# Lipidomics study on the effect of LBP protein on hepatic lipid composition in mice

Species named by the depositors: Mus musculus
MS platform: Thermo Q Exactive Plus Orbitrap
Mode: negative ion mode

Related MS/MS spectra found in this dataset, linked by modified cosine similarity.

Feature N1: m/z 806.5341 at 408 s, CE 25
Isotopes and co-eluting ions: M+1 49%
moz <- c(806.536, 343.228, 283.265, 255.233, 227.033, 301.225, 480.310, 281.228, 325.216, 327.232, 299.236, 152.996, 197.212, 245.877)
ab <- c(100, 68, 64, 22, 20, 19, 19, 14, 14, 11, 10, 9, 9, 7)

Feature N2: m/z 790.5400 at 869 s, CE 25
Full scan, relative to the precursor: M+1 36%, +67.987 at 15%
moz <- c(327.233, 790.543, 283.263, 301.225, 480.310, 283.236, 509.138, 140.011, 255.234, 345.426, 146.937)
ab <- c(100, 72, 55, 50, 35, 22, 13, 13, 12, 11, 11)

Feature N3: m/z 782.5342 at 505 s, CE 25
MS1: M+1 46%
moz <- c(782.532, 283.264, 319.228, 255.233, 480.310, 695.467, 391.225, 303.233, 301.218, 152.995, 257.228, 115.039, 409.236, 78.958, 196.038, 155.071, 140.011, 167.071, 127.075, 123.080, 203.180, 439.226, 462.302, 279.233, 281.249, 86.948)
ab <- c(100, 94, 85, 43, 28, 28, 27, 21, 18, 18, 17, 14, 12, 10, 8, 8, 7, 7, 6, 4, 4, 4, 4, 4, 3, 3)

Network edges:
N1 vs N2: delta m/z 15.994, +O
N1 vs N3: delta m/z 24.000, +C2

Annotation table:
N2: [M-H]- of PE 18:0_22:6, C45H78NO8P (rule-based lipid annotation). Double-bond positions are not determined.
N1: Ion formula C45H77NO9P-; adduct and structure open. Likely class: Glycerophospholipids.
N3: Likely formula C43H78NO9P ([M-H]-, ion C43H77NO9P-). Likely class: Glycerophospholipids.
